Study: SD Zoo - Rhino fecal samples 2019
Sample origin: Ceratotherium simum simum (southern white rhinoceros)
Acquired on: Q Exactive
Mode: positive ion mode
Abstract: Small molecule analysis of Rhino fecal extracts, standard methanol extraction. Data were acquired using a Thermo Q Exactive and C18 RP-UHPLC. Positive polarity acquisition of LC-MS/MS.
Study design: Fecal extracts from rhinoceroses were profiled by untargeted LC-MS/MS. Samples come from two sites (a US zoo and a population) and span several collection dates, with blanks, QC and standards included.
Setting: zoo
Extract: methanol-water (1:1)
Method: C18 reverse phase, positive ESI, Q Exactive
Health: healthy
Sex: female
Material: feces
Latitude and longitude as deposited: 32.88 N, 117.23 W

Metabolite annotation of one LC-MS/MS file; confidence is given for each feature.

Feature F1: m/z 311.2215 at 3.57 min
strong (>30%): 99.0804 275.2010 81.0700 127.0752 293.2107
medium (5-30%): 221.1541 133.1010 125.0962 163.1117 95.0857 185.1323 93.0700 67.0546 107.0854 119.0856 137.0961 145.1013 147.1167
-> Ion formula C18H31O4+; adduct and structure open.
Annotated peaks: 67.0546 = C5H7+; 81.0700 = C6H9+; 93.0700 = C7H9+; 95.0857 = C7H11+; 99.0804 = C6H11O+; 107.0854 = C8H11+; 119.0856 = C9H11+ (loss of C9H20O4); 125.0962 = C8H13O+ (loss of C10H18O3); 127.0752 = C7H11O2+ (loss of C11H20O2); 133.1010 = C10H13+ (loss of C8H18O4); 137.0961 = C9H13O+ (loss of C9H18O3); 145.1013 = C11H13+ (loss of C7H18O4); 147.1167 = C11H15+ (loss of C7H16O4); 163.1117 = C11H15O+ (loss of C7H16O3); 221.1541 = C14H21O2+ (loss of C4H10O2); 275.2010 = C18H27O2+ (loss of 2 H2O); 293.2107 = C18H29O3+ (loss of H2O)

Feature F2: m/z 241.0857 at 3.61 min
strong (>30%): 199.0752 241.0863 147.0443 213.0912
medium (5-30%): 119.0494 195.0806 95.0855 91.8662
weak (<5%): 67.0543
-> C15H13O3+; most likely C15H12O3 as [M+H]+. No structure assigned.
Possible structures for C15H12O3 [M+H]+ (probability): 2,3-bis(4-hydroxyphenyl)prop-2-enal, O=CC(=Cc1ccc(O)cc1)c1ccc(O)cc1 (6%); 3,3-bis(4-hydroxyphenyl)prop-2-enal, O=CC=C(c1ccc(O)cc1)c1ccc(O)cc1 (3%); 3-(4-hydroxyphenyl)-1H-isochromen-7-ol, Oc1ccc(C2=Cc3ccc(O)cc3CO2)cc1 (3%); other (88%)
Annotated peaks: 67.0543 = C5H7+ (loss of C10H6O3); 119.0494 = C8H7O+ (loss of C7H6O2); 147.0443 = C9H7O2+ (loss of C6H6O); 195.0806 = C14H11O+ (loss of CH2O2); 199.0752 = C13H11O2+ (loss of C2H2O); 213.0912 = C14H13O2+ (loss of CO); 241.0863 = C15H13O3+ (precursor)

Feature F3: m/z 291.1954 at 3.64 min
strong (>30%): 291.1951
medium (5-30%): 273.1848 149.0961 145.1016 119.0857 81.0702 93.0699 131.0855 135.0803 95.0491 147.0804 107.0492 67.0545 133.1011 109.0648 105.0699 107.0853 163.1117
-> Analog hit: FA 18:4;O | [M+H]+ | delta -2.0157 | -H2. So [M+H]+ of C18H26O3. Suggests two fewer hydrogens (one more ring or double bond). The link is tentative.
Annotated peaks: 67.0545 = C5H7+; 81.0702 = C6H9+; 93.0699 = C7H9+ (loss of C11H18O3); 95.0491 = C6H7O+ (loss of C12H20O2); 105.0699 = C8H9+ (loss of C10H18O3); 107.0492 = C7H7O+ (loss of C11H20O2); 107.0853 = C8H11+ (loss of C10H16O3); 109.0648 = C7H9O+ (loss of C11H18O2); 119.0857 = C9H11+ (loss of C9H16O3); 131.0855 = C10H11+ (loss of C8H16O3); 133.1011 = C10H13+ (loss of C8H14O3); 135.0803 = C9H11O+ (loss of C9H16O2); 145.1016 = C11H13+ (loss of C7H14O3); 147.0804 = C10H11O+ (loss of C8H16O2); 149.0961 = C10H13O+ (loss of C8H14O2); 163.1117 = C11H15O+ (loss of C7H12O2); 273.1848 = C18H25O2+ (loss of H2O); 291.1951 = C18H27O3+ (precursor)

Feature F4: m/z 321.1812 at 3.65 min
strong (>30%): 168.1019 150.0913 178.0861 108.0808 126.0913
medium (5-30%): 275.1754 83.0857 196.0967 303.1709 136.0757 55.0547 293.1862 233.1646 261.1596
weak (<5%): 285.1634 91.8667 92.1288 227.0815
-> C17H25N2O4+; most likely C17H24N2O4 as [M+H]+. No structure assigned.
Annotated peaks: 55.0547 = C4H7+; 83.0857 = C6H11+; 108.0808 = C7H10N+; 126.0913 = C7H12NO+ (loss of C10H13NO3); 136.0757 = C8H10NO+ (loss of C9H15NO3); 150.0913 = C9H12NO+ (loss of C8H13NO3); 168.1019 = C9H14NO2+ (loss of C8H11NO2); 178.0861 = C10H12NO2+ (loss of C7H13NO2); 196.0967 = C10H14NO3+ (loss of C7H11NO); 233.1646 = C14H21N2O+ (loss of C3H4O3); 261.1596 = C15H21N2O2+ (loss of C2H4O2); 275.1754 = C16H23N2O2+ (loss of CH2O2); 293.1862 = C16H25N2O3+ (loss of CO); 303.1709 = C17H23N2O3+ (loss of H2O)

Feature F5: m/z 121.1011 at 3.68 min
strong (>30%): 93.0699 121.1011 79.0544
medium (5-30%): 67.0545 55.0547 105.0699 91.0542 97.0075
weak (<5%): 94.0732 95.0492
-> Ion formula C9H13+; adduct and structure open.
Annotated peaks: 55.0547 = C4H7+ (loss of C5H6); 67.0545 = C5H7+ (loss of C4H6); 79.0544 = C6H7+ (loss of C3H6); 91.0542 = C7H7+ (loss of C2H6); 93.0699 = C7H9+ (loss of C2H4); 105.0699 = C8H9+ (loss of CH4); 121.1011 = C9H13+ (precursor)

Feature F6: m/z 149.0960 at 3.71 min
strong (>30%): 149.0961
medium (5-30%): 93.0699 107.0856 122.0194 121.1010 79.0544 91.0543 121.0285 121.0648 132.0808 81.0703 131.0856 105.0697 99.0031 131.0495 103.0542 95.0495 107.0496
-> Ion formula C10H13O+; adduct and structure open.
Annotated peaks: 79.0544 = C6H7+ (loss of C4H6O); 81.0703 = C6H9+ (loss of C4H4O); 91.0543 = C7H7+ (loss of C3H6O); 93.0699 = C7H9+ (loss of C3H4O); 95.0495 = C6H7O+ (loss of C4H6); 103.0542 = C8H7+ (loss of C2H6O); 105.0697 = C8H9+ (loss of C2H4O); 107.0496 = C7H7O+ (loss of C3H6); 107.0856 = C8H11+ (loss of C2H2O); 121.0648 = C8H9O+ (loss of C2H4); 121.1010 = C9H13+ (loss of CO); 131.0856 = C10H11+ (loss of H2O); 149.0961 = C10H13O+ (precursor)

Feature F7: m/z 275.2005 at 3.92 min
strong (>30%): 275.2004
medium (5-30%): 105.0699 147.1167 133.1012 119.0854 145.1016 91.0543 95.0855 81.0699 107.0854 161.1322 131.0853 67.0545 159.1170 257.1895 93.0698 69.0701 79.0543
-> Ion formula C18H27O2+; adduct and structure open.
Annotated peaks: 67.0545 = C5H7+; 69.0701 = C5H9+; 79.0543 = C6H7+ (loss of C12H20O2); 81.0699 = C6H9+ (loss of C12H18O2); 91.0543 = C7H7+ (loss of C11H20O2); 93.0698 = C7H9+ (loss of C11H18O2); 95.0855 = C7H11+ (loss of C11H16O2); 105.0699 = C8H9+ (loss of C10H18O2); 107.0854 = C8H11+ (loss of C10H16O2); 119.0854 = C9H11+ (loss of C9H16O2); 131.0853 = C10H11+ (loss of C8H16O2); 133.1012 = C10H13+ (loss of C8H14O2); 145.1016 = C11H13+ (loss of C7H14O2); 147.1167 = C11H15+ (loss of C7H12O2); 159.1170 = C12H15+ (loss of C6H12O2); 161.1322 = C12H17+ (loss of C6H10O2); 257.1895 = C18H25O+ (loss of H2O); 275.2004 = C18H27O2+ (precursor)

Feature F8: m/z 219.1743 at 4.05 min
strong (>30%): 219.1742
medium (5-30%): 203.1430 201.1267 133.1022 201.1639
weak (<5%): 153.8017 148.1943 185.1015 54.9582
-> Ion formula C15H23O+; adduct and structure open.
Possible structures for C15H22O [M+H]+ (probability): 3-methyl-4-(8-tricyclo[5.2.1.02,6]dec-4-enyl)but-3-en-2-ol, CC(=CC1CC2CC1C1C=CCC21)C(C)O (10%); pentacyclo[6.5.1.13,6.02,7.09,13]pentadecan-1-ol, OC12CC(C3CCCC31)C1C3CCC(C3)C12 (7%); 3-methyl-4-(8-tricyclo[5.2.1.02,6]dec-3-enyl)but-3-en-2-ol, CC(=CC1CC2CC1C1CC=CC21)C(C)O (7%); other (76%)
Annotated peaks: 133.1022 = C10H13+ (loss of C5H10O); 201.1639 = C15H21+ (loss of H2O); 203.1430 = C14H19O+ (loss of CH4); 219.1742 = C15H23O+ (precursor)

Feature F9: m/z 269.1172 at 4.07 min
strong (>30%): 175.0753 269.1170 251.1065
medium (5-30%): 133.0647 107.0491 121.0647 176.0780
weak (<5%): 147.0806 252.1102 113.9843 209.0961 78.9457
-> Ion formula C17H17O3+; adduct and structure open.
Annotated peaks: 107.0491 = C7H7O+ (loss of C10H10O2); 121.0647 = C8H9O+ (loss of C9H8O2); 133.0647 = C9H9O+ (loss of C8H8O2); 147.0806 = C10H11O+ (loss of C7H6O2); 175.0753 = C11H11O2+ (loss of C6H6O); 251.1065 = C17H15O2+ (loss of H2O); 269.1170 = C17H17O3+ (precursor)

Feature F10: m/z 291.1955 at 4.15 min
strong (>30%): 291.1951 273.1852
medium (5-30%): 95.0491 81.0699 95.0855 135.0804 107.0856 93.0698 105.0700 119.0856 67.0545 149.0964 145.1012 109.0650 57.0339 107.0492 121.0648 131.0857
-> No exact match. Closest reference: FA 18:2;O3 ([M+H-2H2O]+ 293.2111), shifted by -2.0157 (-H2). That gives C18H27O3+. Treat the relationship as a lead only.
Annotated peaks: 67.0545 = C5H7+; 81.0699 = C6H9+; 93.0698 = C7H9+ (loss of C11H18O3); 95.0491 = C6H7O+ (loss of C12H20O2); 95.0855 = C7H11+ (loss of C11H16O3); 105.0700 = C8H9+ (loss of C10H18O3); 107.0492 = C7H7O+ (loss of C11H20O2); 107.0856 = C8H11+ (loss of C10H16O3); 109.0650 = C7H9O+ (loss of C11H18O2); 119.0856 = C9H11+ (loss of C9H16O3); 121.0648 = C8H9O+ (loss of C10H18O2); 131.0857 = C10H11+ (loss of C8H16O3); 135.0804 = C9H11O+ (loss of C9H16O2); 145.1012 = C11H13+ (loss of C7H14O3); 149.0964 = C10H13O+ (loss of C8H14O2); 273.1852 = C18H25O2+ (loss of H2O); 291.1951 = C18H27O3+ (precursor)

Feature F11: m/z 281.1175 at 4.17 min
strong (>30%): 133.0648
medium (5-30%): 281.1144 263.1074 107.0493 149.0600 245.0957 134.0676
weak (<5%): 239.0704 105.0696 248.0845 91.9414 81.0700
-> Ion formula C18H17O3+; adduct and structure open. Class: Furanoid lignans.
Possible structures for C18H18O4 [M+H-H2O]+ (probability): Enterolactone, O=C1OCC(Cc2cccc(O)c2)C1Cc1cccc(O)c1 (30%); other (70%)
Annotated peaks: 107.0493 = C7H7O+ (loss of C11H10O2); 133.0648 = C9H9O+ (loss of C9H8O2); 149.0600 = C9H9O2+ (loss of C9H8O); 245.0957 = C18H13O+ (loss of 2 H2O); 263.1074 = C18H15O2+ (loss of H2O); 281.1144 = C18H17O3+ (precursor)

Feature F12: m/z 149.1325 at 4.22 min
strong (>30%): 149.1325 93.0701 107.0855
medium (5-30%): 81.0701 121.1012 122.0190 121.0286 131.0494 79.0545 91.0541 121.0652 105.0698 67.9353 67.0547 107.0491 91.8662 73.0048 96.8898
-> Ion formula C11H17+; adduct and structure open.
Annotated peaks: 67.0547 = C5H7+ (loss of C6H10); 79.0545 = C6H7+ (loss of C5H10); 81.0701 = C6H9+ (loss of C5H8); 91.0541 = C7H7+ (loss of C4H10); 93.0701 = C7H9+ (loss of C4H8); 105.0698 = C8H9+ (loss of C3H8); 107.0855 = C8H11+ (loss of C3H6); 121.1012 = C9H13+ (loss of C2H4); 149.1325 = C11H17+ (precursor)

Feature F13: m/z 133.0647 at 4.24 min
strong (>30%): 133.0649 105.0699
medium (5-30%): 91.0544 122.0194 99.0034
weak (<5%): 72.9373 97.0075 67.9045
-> Ion formula C9H9O+; adduct and structure open.
Annotated peaks: 91.0544 = C7H7+ (loss of C2H2O); 105.0699 = C8H9+ (loss of CO); 133.0649 = C9H9O+ (precursor)

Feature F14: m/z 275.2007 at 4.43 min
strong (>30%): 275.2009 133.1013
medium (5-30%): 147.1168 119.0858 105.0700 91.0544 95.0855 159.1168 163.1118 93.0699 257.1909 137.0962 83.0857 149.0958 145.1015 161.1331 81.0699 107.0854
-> Ion formula C18H27O2+; adduct and structure open.
Annotated peaks: 81.0699 = C6H9+ (loss of C12H18O2); 83.0857 = C6H11+ (loss of C12H16O2); 91.0544 = C7H7+ (loss of C11H20O2); 93.0699 = C7H9+ (loss of C11H18O2); 95.0855 = C7H11+ (loss of C11H16O2); 105.0700 = C8H9+ (loss of C10H18O2); 107.0854 = C8H11+ (loss of C10H16O2); 119.0858 = C9H11+ (loss of C9H16O2); 133.1013 = C10H13+ (loss of C8H14O2); 137.0962 = C9H13O+ (loss of C9H14O); 145.1015 = C11H13+ (loss of C7H14O2); 147.1168 = C11H15+ (loss of C7H12O2); 149.0958 = C10H13O+ (loss of C8H14O); 159.1168 = C12H15+ (loss of C6H12O2); 161.1331 = C12H17+ (loss of C6H10O2); 163.1118 = C11H15O+ (loss of C7H12O); 257.1909 = C18H25O+ (loss of H2O); 275.2009 = C18H27O2+ (precursor)

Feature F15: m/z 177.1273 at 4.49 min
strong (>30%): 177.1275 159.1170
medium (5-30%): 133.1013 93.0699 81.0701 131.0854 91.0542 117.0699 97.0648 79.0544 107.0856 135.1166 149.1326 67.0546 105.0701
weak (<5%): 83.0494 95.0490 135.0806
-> Ion formula C12H17O+; adduct and structure open.
Annotated peaks: 67.0546 = C5H7+ (loss of C7H10O); 79.0544 = C6H7+ (loss of C6H10O); 81.0701 = C6H9+ (loss of C6H8O); 83.0494 = C5H7O+ (loss of C7H10); 91.0542 = C7H7+ (loss of C5H10O); 93.0699 = C7H9+ (loss of C5H8O); 95.0490 = C6H7O+ (loss of C6H10); 97.0648 = C6H9O+ (loss of C6H8); 105.0701 = C8H9+ (loss of C4H8O); 107.0856 = C8H11+ (loss of C4H6O); 117.0699 = C9H9+ (loss of C3H8O); 131.0854 = C10H11+ (loss of C2H6O); 133.1013 = C10H13+ (loss of C2H4O); 135.0806 = C9H11O+ (loss of C3H6); 135.1166 = C10H15+ (loss of C2H2O); 149.1326 = C11H17+ (loss of CO); 159.1170 = C12H15+ (loss of H2O); 177.1275 = C12H17O+ (precursor)

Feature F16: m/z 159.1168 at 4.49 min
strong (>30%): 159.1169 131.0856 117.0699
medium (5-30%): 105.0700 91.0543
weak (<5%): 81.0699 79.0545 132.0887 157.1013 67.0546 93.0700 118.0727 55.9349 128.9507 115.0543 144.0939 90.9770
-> Ion formula C12H15+; adduct and structure open.
Annotated peaks: 67.0546 = C5H7+ (loss of C7H8); 79.0545 = C6H7+ (loss of C6H8); 81.0699 = C6H9+ (loss of C6H6); 91.0543 = C7H7+ (loss of C5H8); 105.0700 = C8H9+ (loss of C4H6); 117.0699 = C9H9+ (loss of C3H6); 131.0856 = C10H11+ (loss of C2H4); 159.1169 = C12H15+ (precursor)

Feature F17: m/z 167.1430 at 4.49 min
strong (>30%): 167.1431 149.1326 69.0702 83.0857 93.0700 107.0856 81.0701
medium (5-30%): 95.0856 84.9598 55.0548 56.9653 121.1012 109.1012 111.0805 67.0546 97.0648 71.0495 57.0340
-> Ion formula C11H19O+; adduct and structure open.
Annotated peaks: 55.0548 = C4H7+ (loss of C7H12O); 57.0340 = C3H5O+ (loss of C8H14); 67.0546 = C5H7+ (loss of C6H12O); 69.0702 = C5H9+ (loss of C6H10O); 71.0495 = C4H7O+ (loss of C7H12); 81.0701 = C6H9+ (loss of C5H10O); 83.0857 = C6H11+ (loss of C5H8O); 93.0700 = C7H9+ (loss of C4H10O); 95.0856 = C7H11+ (loss of C4H8O); 97.0648 = C6H9O+ (loss of C5H10); 107.0856 = C8H11+ (loss of C3H8O); 109.1012 = C8H13+ (loss of C3H6O); 111.0805 = C7H11O+ (loss of C4H8); 121.1012 = C9H13+ (loss of C2H6O); 149.1326 = C11H17+ (loss of H2O); 167.1431 = C11H19O+ (precursor)

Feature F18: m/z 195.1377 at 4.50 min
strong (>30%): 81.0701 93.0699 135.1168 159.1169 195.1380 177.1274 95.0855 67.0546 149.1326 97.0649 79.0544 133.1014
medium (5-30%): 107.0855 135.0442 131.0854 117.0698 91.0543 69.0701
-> Ion formula C12H19O2+; adduct and structure open.
Annotated peaks: 67.0546 = C5H7+ (loss of C7H12O2); 69.0701 = C5H9+ (loss of C7H10O2); 79.0544 = C6H7+ (loss of C6H12O2); 81.0701 = C6H9+ (loss of C6H10O2); 91.0543 = C7H7+ (loss of C5H12O2); 93.0699 = C7H9+ (loss of C5H10O2); 95.0855 = C7H11+ (loss of C5H8O2); 97.0649 = C6H9O+ (loss of C6H10O); 107.0855 = C8H11+ (loss of C4H8O2); 117.0698 = C9H9+ (loss of C3H10O2); 131.0854 = C10H11+ (loss of C2H8O2); 133.1014 = C10H13+ (loss of C2H6O2); 135.1168 = C10H15+ (loss of C2H4O2); 149.1326 = C11H17+ (loss of CH2O2); 159.1169 = C12H15+ (loss of 2 H2O); 177.1274 = C12H17O+ (loss of H2O); 195.1380 = C12H19O2+ (precursor)

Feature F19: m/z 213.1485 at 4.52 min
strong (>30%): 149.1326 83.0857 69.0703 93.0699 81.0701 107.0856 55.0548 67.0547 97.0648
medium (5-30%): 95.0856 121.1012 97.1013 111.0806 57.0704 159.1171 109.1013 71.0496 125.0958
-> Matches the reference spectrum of Dodecanedioic acid. Formula C12H22O4, ion [M+H-H2O]+, structure O=C(O)CCCCCCCCCCC(=O)O. The spectrum does not place double bonds or branches.
Annotated peaks: 55.0548 = C4H7+ (loss of C8H14O3); 57.0704 = C4H9+ (loss of C8H12O3); 67.0547 = C5H7+ (loss of C7H14O3); 69.0703 = C5H9+ (loss of C7H12O3); 71.0496 = C4H7O+ (loss of C8H14O2); 81.0701 = C6H9+ (loss of C6H12O3); 83.0857 = C6H11+ (loss of C6H10O3); 93.0699 = C7H9+ (loss of C5H12O3); 95.0856 = C7H11+ (loss of C5H10O3); 97.0648 = C6H9O+ (loss of C6H12O2); 97.1013 = C7H13+ (loss of C5H8O3); 107.0856 = C8H11+ (loss of C4H10O3); 109.1013 = C8H13+ (loss of C4H8O3); 111.0806 = C7H11O+ (loss of C5H10O2); 121.1012 = C9H13+ (loss of C3H8O3); 125.0958 = C8H13O+ (loss of C4H8O2); 149.1326 = C11H17+ (loss of CH2O2 + H2O); 159.1171 = C12H15+ (loss of 3 H2O)

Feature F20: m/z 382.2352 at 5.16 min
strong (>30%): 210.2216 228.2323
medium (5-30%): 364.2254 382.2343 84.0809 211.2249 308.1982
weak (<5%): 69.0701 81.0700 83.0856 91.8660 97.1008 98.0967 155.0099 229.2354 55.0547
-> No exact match. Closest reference: LPE O-16:1 ([M+H]+ 438.2979), shifted by -56.0626 (-C4H8). So [M+H]+ of C17H36NO6P. Most simply C4H8 fewer (shorter chain), position undetermined. The formula is firmer than the structure.
Annotated peaks: 55.0547 = C4H7+; 69.0701 = C5H9+; 81.0700 = C6H9+; 83.0856 = C6H11+; 84.0809 = C5H10N+; 97.1008 = C7H13+; 98.0967 = C6H12N+; 155.0099 = C3H8O5P+; 210.2216 = C14H28N+ (loss of C3H9O6P); 228.2323 = C14H30NO+ (loss of C3H7O5P); 308.1982 = C14H31NO4P+ (loss of C3H6O2); 364.2254 = C17H35NO5P+ (loss of H2O); 382.2343 = C17H37NO6P+ (precursor)

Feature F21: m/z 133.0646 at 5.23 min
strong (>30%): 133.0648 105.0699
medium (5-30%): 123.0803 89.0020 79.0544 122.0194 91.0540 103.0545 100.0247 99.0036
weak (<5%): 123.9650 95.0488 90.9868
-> Ion formula C9H9O+; adduct and structure open.
Annotated peaks: 79.0544 = C6H7+ (loss of C3H2O); 91.0540 = C7H7+ (loss of C2H2O); 95.0488 = C6H7O+ (loss of C3H2); 103.0545 = C8H7+ (loss of CH2O); 105.0699 = C8H9+ (loss of CO); 133.0648 = C9H9O+ (precursor)

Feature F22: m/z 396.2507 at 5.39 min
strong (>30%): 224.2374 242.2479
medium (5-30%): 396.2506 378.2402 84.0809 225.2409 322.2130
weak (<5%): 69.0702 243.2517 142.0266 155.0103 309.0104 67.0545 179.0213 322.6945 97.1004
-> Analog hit: LPE O-16:1 | [M+H]+ | delta -42.0470 | -C3H6. So [M+H]+ of C18H38NO6P. Reads as C3H6 fewer (shorter chain). The formula is firmer than the structure.
Annotated peaks: 69.0702 = C5H9+; 84.0809 = C5H10N+; 97.1004 = C7H13+; 142.0266 = C2H9NO4P+; 155.0103 = C3H8O5P+; 224.2374 = C15H30N+ (loss of C3H9O6P); 242.2479 = C15H32NO+ (loss of C3H7O5P); 378.2402 = C18H37NO5P+ (loss of H2O); 396.2506 = C18H39NO6P+ (precursor)

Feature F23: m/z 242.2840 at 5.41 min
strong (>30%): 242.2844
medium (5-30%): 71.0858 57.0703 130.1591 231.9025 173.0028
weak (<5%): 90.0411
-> Ion formula C16H36N+; adduct and structure open.
Annotated peaks: 57.0703 = C4H9+ (loss of C12H27N); 71.0858 = C5H11+ (loss of C11H25N); 130.1591 = C8H20N+ (loss of C8H16); 242.2844 = C16H36N+ (precursor)

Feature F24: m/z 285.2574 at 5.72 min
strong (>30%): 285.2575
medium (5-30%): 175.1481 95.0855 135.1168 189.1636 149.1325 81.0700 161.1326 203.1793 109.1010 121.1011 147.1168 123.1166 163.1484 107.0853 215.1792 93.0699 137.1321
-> Ion formula C21H33+; adduct and structure open.
Possible structures (probability): pregnanediol, CC(O)C1CCC2C3CCC4CC(O)CCC4(C)C3CCC12C as [M+H-2H2O]+ (30%); C=C1CCC(=CC=C2CCCC3(C)C(C)CCC23)CC1C as [M+H]+ (6%); bolasterone m, CC1CC2CC(O)CCC2(C)C2CCC3(C)C(CCC3(C)O)C12 as [M+H-2H2O]+ (3%); other (61%)
Annotated peaks: 81.0700 = C6H9+; 93.0699 = C7H9+ (loss of C14H24); 95.0855 = C7H11+ (loss of C14H22); 107.0853 = C8H11+ (loss of C13H22); 109.1010 = C8H13+ (loss of C13H20); 121.1011 = C9H13+ (loss of C12H20); 123.1166 = C9H15+ (loss of C12H18); 135.1168 = C10H15+ (loss of C11H18); 137.1321 = C10H17+ (loss of C11H16); 147.1168 = C11H15+ (loss of C10H18); 149.1325 = C11H17+ (loss of C10H16); 161.1326 = C12H17+ (loss of C9H16); 163.1484 = C12H19+ (loss of C9H14); 175.1481 = C13H19+ (loss of C8H14); 189.1636 = C14H21+ (loss of C7H12); 203.1793 = C15H23+ (loss of C6H10); 215.1792 = C16H23+ (loss of C5H10); 285.2575 = C21H33+ (precursor)

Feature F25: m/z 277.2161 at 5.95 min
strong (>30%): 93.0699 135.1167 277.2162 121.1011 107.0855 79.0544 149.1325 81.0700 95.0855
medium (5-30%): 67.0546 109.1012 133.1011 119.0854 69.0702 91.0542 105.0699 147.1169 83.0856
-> Ion formula C18H29O2+; adduct and structure open.
Annotated peaks: 67.0546 = C5H7+; 69.0702 = C5H9+; 79.0544 = C6H7+ (loss of C12H22O2); 81.0700 = C6H9+ (loss of C12H20O2); 83.0856 = C6H11+ (loss of C12H18O2); 91.0542 = C7H7+ (loss of C11H22O2); 93.0699 = C7H9+ (loss of C11H20O2); 95.0855 = C7H11+ (loss of C11H18O2); 105.0699 = C8H9+ (loss of C10H20O2); 107.0855 = C8H11+ (loss of C10H18O2); 109.1012 = C8H13+ (loss of C10H16O2); 119.0854 = C9H11+ (loss of C9H18O2); 121.1011 = C9H13+ (loss of C9H16O2); 133.1011 = C10H13+ (loss of C8H16O2); 135.1167 = C10H15+ (loss of C8H14O2); 147.1169 = C11H15+ (loss of C7H14O2); 149.1325 = C11H17+ (loss of C7H12O2); 277.2162 = C18H29O2+ (precursor)

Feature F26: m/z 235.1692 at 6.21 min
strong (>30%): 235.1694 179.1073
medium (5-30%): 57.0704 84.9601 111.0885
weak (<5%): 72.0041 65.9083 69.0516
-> C15H23O2+; most likely C15H22O2 as [M+H]+. No structure assigned.
Possible structures for C15H22O2 [M+H]+ (probability): 3,5-Ditert-butyl-4-hydroxybenzaldehyde, CC(C)(C)c1cc(C=O)cc(C(C)(C)C)c1O (47%); 3,5-Di-tert-butylsalicylaldehyde, CC(C)(C)c1cc(C=O)c(O)c(C(C)(C)C)c1 (7%); butan-2-yl 4-tert-butylbenzoate, CCC(C)OC(=O)c1ccc(C(C)(C)C)cc1 (4%); other (42%)
Annotated peaks: 57.0704 = C4H9+ (loss of C11H14O2); 179.1073 = C11H15O2+ (loss of C4H8); 235.1694 = C15H23O2+ (precursor)

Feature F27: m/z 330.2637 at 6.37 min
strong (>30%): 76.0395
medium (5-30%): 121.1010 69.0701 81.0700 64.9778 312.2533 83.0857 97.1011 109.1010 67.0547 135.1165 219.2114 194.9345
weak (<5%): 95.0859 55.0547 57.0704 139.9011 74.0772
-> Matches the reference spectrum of 3-hydroxyhexadecanoyl glycine. Formula C18H35NO4, ion [M+H]+, structure CCCCCCCCCCCCCC(O)CC(=O)NCC(=O)O. Chain, branch and double-bond positions are not determined.
Annotated peaks: 55.0547 = C4H7+; 57.0704 = C4H9+; 67.0547 = C5H7+; 69.0701 = C5H9+; 76.0395 = C2H6NO2+; 81.0700 = C6H9+; 83.0857 = C6H11+; 95.0859 = C7H11+; 97.1011 = C7H13+; 109.1010 = C8H13+; 121.1010 = C9H13+; 135.1165 = C10H15+ (loss of C8H21NO4); 219.2114 = C16H27+ (loss of C2H9NO4); 312.2533 = C18H34NO3+ (loss of H2O)

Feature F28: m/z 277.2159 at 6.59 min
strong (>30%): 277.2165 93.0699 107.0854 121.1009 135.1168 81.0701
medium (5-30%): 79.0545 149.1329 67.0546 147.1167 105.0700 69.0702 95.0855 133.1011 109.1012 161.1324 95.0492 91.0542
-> Ion formula C18H29O2+; adduct and structure open.
Annotated peaks: 67.0546 = C5H7+; 69.0702 = C5H9+; 79.0545 = C6H7+ (loss of C12H22O2); 81.0701 = C6H9+ (loss of C12H20O2); 91.0542 = C7H7+ (loss of C11H22O2); 93.0699 = C7H9+ (loss of C11H20O2); 95.0492 = C6H7O+ (loss of C12H22O); 95.0855 = C7H11+ (loss of C11H18O2); 105.0700 = C8H9+ (loss of C10H20O2); 107.0854 = C8H11+ (loss of C10H18O2); 109.1012 = C8H13+ (loss of C10H16O2); 121.1009 = C9H13+ (loss of C9H16O2); 133.1011 = C10H13+ (loss of C8H16O2); 135.1168 = C10H15+ (loss of C8H14O2); 147.1167 = C11H15+ (loss of C7H14O2); 149.1329 = C11H17+ (loss of C7H12O2); 161.1324 = C12H17+ (loss of C6H12O2); 277.2165 = C18H29O2+ (precursor)

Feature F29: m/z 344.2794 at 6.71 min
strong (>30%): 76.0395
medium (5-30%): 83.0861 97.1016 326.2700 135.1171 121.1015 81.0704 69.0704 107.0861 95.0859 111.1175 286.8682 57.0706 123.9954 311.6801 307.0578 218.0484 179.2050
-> Ion formula C19H38NO4+; adduct and structure open.
Annotated peaks: 57.0706 = C4H9+; 69.0704 = C5H9+; 76.0395 = C2H6NO2+; 81.0704 = C6H9+; 83.0861 = C6H11+; 95.0859 = C7H11+; 97.1016 = C7H13+; 107.0861 = C8H11+; 111.1175 = C8H15+; 121.1015 = C9H13+; 135.1171 = C10H15+; 326.2700 = C19H36NO3+ (loss of H2O)
